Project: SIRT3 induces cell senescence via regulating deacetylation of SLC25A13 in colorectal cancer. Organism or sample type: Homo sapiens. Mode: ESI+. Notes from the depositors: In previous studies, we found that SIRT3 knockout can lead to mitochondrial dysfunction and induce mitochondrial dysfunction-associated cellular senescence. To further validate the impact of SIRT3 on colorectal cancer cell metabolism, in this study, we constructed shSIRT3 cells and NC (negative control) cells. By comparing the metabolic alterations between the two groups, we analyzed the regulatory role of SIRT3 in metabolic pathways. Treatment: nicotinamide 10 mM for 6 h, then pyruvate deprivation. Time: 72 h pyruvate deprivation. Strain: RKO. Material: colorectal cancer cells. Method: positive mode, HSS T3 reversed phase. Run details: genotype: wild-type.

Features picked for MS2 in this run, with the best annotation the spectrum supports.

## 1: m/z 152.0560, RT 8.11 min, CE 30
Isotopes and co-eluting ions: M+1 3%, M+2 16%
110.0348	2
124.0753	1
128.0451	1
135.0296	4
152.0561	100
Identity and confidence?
The ion is C5H6N5O+. Likely class: Imidazopyrimidines. Possibly formed in the source. (p = 1.00).
Annotated peaks: 110.0348 C4H4N3O+ (CH2N2 lost); 135.0296 C5H3N4O+ (NH3 lost); 152.0561 C5H6N5O+ (precursor)

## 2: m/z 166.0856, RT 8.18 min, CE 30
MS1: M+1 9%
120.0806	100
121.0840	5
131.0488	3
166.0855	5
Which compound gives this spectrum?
[M+H]+ of Phenylalanine (C9H11NO2); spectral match. NC(Cc1ccccc1)C(=O)O. Belongs to Organic acids and derivatives > Carboxylic acids and derivatives.
Annotated peaks: 120.0806 C8H10N+ (CH2O2 lost); 131.0488 C9H7O+ (H2O + NH3 lost); 166.0855 C9H12NO2+ (precursor)

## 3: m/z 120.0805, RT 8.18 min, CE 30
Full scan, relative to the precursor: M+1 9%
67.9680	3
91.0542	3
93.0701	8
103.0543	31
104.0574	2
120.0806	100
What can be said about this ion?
The ion is C8H10N+. Possibly formed in the source. (p = 1.00).
Annotated peaks: 91.0542 C7H7+ (CH3N lost); 93.0701 C7H9+ (HCN lost); 103.0543 C8H7+ (NH3 lost); 120.0806 C8H10N+ (precursor)

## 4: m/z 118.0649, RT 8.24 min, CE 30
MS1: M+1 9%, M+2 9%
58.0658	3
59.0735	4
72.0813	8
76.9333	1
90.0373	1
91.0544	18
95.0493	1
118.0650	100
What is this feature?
The ion is C8H8N+. (p = 0.97).
Annotated peaks: 91.0544 C7H7+ (HCN lost); 118.0650 C8H8N+ (precursor)

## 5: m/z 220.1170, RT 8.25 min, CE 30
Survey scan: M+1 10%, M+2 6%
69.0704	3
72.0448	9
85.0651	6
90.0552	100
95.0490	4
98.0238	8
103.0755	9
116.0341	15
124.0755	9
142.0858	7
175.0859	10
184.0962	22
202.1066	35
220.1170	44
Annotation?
Neutral formula C9H17NO5 ([M+H]+); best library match pantothenic acid, SMILES CC(C)(CO)C(O)C(=O)NCCC(=O)O. (Organic oxygen compounds > Organooxygen compounds).
Annotated peaks: 69.0704 C5H9+; 72.0448 C3H6NO+; 85.0651 C5H9O+; 90.0552 C3H8NO2+; 95.0490 C6H7O+; 98.0238 C4H4NO2+; 103.0755 C5H11O2+ from *C(O)C(C)(C)CO; 116.0341 C4H6NO3+ from *C(=O)NCCC(=O)O; 124.0755 C7H10NO+ (C2H8O4 lost); 142.0858 C7H12NO2+ (C2H6O3 lost); 184.0962 C9H14NO3+ (2 H2O lost); 202.1066 C9H16NO4+ (H2O lost); 220.1170 C9H18NO5+ (precursor)

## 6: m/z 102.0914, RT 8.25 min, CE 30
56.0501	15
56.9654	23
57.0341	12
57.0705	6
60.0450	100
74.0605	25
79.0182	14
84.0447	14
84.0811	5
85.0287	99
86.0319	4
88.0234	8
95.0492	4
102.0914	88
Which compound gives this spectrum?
The ion is C5H12NO+. (p = 0.90).
Annotated peaks: 56.0501 C3H6N+ (C2H6O lost); 57.0341 C3H5O+ (C2H7N lost); 57.0705 C4H9+ (CH3NO lost); 60.0450 C2H6NO+ (C3H6 lost); 74.0605 C3H8NO+ (C2H4 lost); 84.0811 C5H10N+ (H2O lost); 102.0914 C5H12NO+ (precursor)

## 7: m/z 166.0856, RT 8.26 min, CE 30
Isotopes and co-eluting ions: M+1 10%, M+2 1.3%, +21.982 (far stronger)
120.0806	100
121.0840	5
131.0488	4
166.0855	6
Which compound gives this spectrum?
Putatively Phenylalanine (C9H11NO2, [M+H]+): NC(Cc1ccccc1)C(=O)O. (Organic acids and derivatives > Carboxylic acids and derivatives).
Annotated peaks: 120.0806 C8H10N+ (CH2O2 lost); 131.0488 C9H7O+ (H2O + NH3 lost); 166.0855 C9H12NO2+ (precursor)

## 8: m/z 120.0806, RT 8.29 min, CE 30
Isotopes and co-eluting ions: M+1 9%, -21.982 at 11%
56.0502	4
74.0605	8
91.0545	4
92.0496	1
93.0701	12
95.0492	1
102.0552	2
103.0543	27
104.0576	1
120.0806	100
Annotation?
The ion is C8H10N+. Possibly formed in the source. (p = 1.00).
Annotated peaks: 56.0502 C3H6N+ (C5H4 lost); 91.0545 C7H7+ (CH3N lost); 93.0701 C7H9+ (HCN lost); 103.0543 C8H7+ (NH3 lost); 120.0806 C8H10N+ (precursor)

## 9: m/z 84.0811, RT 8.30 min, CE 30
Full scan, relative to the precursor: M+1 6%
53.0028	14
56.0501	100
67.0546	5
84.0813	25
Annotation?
The ion is C5H10N+. (p = 0.91).
Ranked candidates for C5H9N [M+H]+: Pentanenitrile, CCCCC#N (0.31); 2-methyl-3-methylideneazetidine, C=C1CNC1C (0.04); other (0.65)
Annotated peaks: 56.0501 C3H6N+ (C2H4 lost); 67.0546 C5H7+ (NH3 lost); 84.0813 C5H10N+ (precursor)

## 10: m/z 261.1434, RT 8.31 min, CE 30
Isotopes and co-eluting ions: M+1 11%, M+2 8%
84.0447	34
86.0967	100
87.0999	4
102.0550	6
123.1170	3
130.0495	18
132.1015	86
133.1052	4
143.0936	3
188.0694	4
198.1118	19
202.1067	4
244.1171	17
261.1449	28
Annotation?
gamma-Glutamylleucine, C11H20N2O5, [M+H]+, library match (level 2). SMILES CC(C)CC(N=C(O)CCC(N)C(=O)O)C(=O)O No standard was run, so an isomer is possible. Compound class: Carboxylic acids and derivatives.
Annotated peaks: 84.0447 C4H6NO+; 86.0967 C5H12N+; 102.0550 C4H8NO2+; 130.0495 C5H8NO3+; 132.1015 C6H14NO2+; 198.1118 C10H16NO3+ (CH5NO2 lost); 244.1171 C11H18NO5+ (NH3 lost); 261.1449 C11H21N2O5+ (precursor)

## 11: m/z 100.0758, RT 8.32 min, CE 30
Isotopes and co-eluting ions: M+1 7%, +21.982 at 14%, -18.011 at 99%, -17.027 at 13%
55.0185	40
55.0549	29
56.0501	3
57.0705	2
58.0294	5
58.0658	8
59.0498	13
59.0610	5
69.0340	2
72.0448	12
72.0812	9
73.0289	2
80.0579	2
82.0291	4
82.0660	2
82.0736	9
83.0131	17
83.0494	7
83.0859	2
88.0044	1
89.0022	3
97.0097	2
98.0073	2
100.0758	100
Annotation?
The ion is C5H10NO+. (p = 0.90).
Annotated peaks: 55.0185 C3H3O+ (C2H7N lost); 55.0549 C4H7+ (CH3NO lost); 56.0501 C3H6N+ (C2H4O lost); 57.0705 C4H9+ (HNCO lost); 58.0294 C2H4NO+ (C3H6 lost); 58.0658 C3H8N+ (C2H2O lost); 59.0498 C3H7O+ (C2H3N lost); 69.0340 C4H5O+ (CH5N lost); 72.0448 C3H6NO+ (C2H4 lost); 72.0812 C4H10N+ (CO lost); 82.0660 C5H8N+ (H2O lost); 83.0494 C5H7O+ (NH3 lost); 100.0758 C5H10NO+ (precursor)

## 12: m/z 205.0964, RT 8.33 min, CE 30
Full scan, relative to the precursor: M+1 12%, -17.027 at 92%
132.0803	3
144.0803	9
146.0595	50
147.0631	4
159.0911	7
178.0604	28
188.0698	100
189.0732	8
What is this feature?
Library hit: Tryptophan; C11H12N2O2; [M+H]+; NC(Cc1c[nH]c2ccccc12)C(=O)O. The isomer O=C(O)CNCc1c[nH]c2ccccc12 fits about as well. Class: Indoles and derivatives.
Annotated peaks: 132.0803 C9H10N+ (C2H3NO2 lost); 144.0803 C10H10N+ (CH3NO2 lost); 146.0595 C9H8NO+ (C2H5NO lost); 159.0911 C10H11N2+ (CH2O2 lost); 188.0698 C11H10NO2+ (NH3 lost)

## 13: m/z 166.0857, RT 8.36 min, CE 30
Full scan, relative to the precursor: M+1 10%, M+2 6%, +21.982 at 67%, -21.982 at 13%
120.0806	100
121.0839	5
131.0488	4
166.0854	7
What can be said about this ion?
C9H11NO2, seen as [M+H]+. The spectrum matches Phenylalanine, NC(Cc1ccccc1)C(=O)O (MSI level 2). Belongs to Organic acids and derivatives / Carboxylic acids and derivatives.
Annotated peaks: 120.0806 C8H10N+ (CH2O2 lost); 131.0488 C9H7O+ (H2O + NH3 lost); 166.0854 C9H12NO2+ (precursor)

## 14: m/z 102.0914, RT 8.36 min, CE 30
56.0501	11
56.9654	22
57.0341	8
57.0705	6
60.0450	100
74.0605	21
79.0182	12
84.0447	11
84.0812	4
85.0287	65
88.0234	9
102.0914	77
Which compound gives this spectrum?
The ion is C5H12NO+. (p = 0.90).
Annotated peaks: 56.0501 C3H6N+ (C2H6O lost); 57.0341 C3H5O+ (C2H7N lost); 57.0705 C4H9+ (CH3NO lost); 60.0450 C2H6NO+ (C3H6 lost); 74.0605 C3H8NO+ (C2H4 lost); 102.0914 C5H12NO+ (precursor)

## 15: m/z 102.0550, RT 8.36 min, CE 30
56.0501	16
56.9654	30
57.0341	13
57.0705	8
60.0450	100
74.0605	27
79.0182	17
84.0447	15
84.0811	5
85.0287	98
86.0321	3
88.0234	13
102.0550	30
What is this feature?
The ion is C4H8NO2+. (p = 0.99).
Annotated peaks: 56.0501 C3H6N+ (CH2O2 lost); 57.0341 C3H5O+ (CH3NO lost); 60.0450 C2H6NO+ (C2H2O lost); 74.0605 C3H8NO+ (CO lost); 84.0447 C4H6NO+ (H2O lost); 85.0287 C4H5O2+ (NH3 lost); 102.0550 C4H8NO2+ (precursor)

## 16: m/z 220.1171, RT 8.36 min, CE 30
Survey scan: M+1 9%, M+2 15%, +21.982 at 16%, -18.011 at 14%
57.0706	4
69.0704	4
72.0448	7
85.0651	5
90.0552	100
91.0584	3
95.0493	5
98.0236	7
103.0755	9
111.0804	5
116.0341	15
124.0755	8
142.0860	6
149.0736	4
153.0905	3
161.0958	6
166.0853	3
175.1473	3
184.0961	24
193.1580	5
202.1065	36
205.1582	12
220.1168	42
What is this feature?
pantothenic acid, C9H17NO5, [M+H]+, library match (level 2). SMILES CC(C)(CO)C(O)C(=O)NCCC(=O)O. Compound class: Organic oxygen compounds > Organooxygen compounds.
Annotated peaks: 57.0706 C4H9+; 69.0704 C5H9+; 72.0448 C3H6NO+; 85.0651 C5H9O+; 90.0552 C3H8NO2+; 95.0493 C6H7O+; 98.0236 C4H4NO2+; 103.0755 C5H11O2+ from *C(O)C(C)(C)CO; 116.0341 C4H6NO3+ from *C(=O)NCCC(=O)O; 124.0755 C7H10NO+ (C2H8O4 lost); 142.0860 C7H12NO2+ (C2H6O3 lost); 166.0853 C9H12NO2+ (3 H2O lost); 184.0961 C9H14NO3+ (2 H2O lost); 202.1065 C9H16NO4+ (H2O lost); 220.1168 C9H18NO5+ (precursor)

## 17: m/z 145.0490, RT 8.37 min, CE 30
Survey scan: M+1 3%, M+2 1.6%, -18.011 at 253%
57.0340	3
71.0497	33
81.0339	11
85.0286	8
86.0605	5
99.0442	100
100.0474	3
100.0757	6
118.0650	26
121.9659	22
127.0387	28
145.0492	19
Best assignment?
The ion is C6H9O4+. (p = 1.00).
Annotated peaks: 71.0497 C4H7O+ (C2H2O3 lost); 81.0339 C5H5O+ (CH2O2 + H2O lost); 85.0286 C4H5O2+ (C2H4O2 lost); 99.0442 C5H7O2+ (CH2O2 lost); 127.0387 C6H7O3+ (H2O lost); 145.0492 C6H9O4+ (precursor)

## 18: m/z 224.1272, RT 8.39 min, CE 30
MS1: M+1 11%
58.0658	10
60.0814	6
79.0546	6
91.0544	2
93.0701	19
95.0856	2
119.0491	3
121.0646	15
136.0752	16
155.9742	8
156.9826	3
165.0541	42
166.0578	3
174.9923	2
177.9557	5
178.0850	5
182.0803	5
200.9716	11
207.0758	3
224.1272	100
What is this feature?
The ion is C12H18NO3+. (p = 1.00).
Annotated peaks: 58.0658 C3H8N+; 60.0814 C3H10N+; 79.0546 C6H7+; 93.0701 C7H9+; 119.0491 C8H7O+; 121.0646 C8H9O+; 136.0752 C8H10NO+ (C4H8O2 lost); 165.0541 C9H9O3+ (C3H9N lost); 182.0803 C9H12NO3+ (C3H6 lost); 224.1272 C12H18NO3+ (precursor)

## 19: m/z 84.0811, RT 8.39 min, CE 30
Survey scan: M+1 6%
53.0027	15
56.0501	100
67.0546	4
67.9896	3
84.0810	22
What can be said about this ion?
The ion is C5H10N+. (p = 0.91).
Ranked candidates for C5H9N [M+H]+: Pentanenitrile, CCCCC#N (0.31); 2-methyl-3-methylideneazetidine, C=C1CNC1C (0.04); other (0.65)
Annotated peaks: 56.0501 C3H6N+ (C2H4 lost); 67.0546 C5H7+ (NH3 lost); 84.0810 C5H10N+ (precursor)

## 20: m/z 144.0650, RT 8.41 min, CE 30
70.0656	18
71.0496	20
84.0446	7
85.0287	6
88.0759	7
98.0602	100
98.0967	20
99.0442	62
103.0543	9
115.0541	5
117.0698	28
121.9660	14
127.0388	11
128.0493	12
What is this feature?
The ion is C6H10NO3+. Possibly formed in the source. (p = 1.00).
Annotated peaks: 70.0656 C4H8N+ (C2H2O3 lost); 71.0496 C4H7O+ (C2H3NO2 lost); 84.0446 C4H6NO+ (C2H4O2 lost); 85.0287 C4H5O2+ (C2H5NO lost); 88.0759 C4H10NO+ (C2O2 lost); 98.0602 C5H8NO+ (CH2O2 lost); 99.0442 C5H7O2+ (CH3NO lost); 127.0388 C6H7O3+ (NH3 lost)

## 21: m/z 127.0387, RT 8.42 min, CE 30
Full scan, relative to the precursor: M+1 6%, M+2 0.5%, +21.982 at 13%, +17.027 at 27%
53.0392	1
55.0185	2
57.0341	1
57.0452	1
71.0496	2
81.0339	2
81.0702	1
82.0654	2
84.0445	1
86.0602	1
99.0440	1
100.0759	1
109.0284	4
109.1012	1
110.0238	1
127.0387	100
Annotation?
The ion is C6H7O3+. (p = 1.00).
Annotated peaks: 53.0392 C4H5+ (C2H2O3 lost); 55.0185 C3H3O+ (C3H4O2 lost); 57.0341 C3H5O+ (C3H2O2 lost); 71.0496 C4H7O+ (C2O2 lost); 81.0339 C5H5O+ (CH2O2 lost); 99.0440 C5H7O2+ (CO lost); 109.0284 C6H5O2+ (H2O lost); 127.0387 C6H7O3+ (precursor)

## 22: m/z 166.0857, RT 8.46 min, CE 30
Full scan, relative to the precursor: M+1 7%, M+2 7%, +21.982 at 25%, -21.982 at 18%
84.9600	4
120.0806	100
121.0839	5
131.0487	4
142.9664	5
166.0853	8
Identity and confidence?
The ion is C9H12NO2+. Likely class: Carboxylic acids and derivatives. (p = 1.00).
Annotated peaks: 120.0806 C8H10N+ (CH2O2 lost); 166.0853 C9H12NO2+ (precursor)
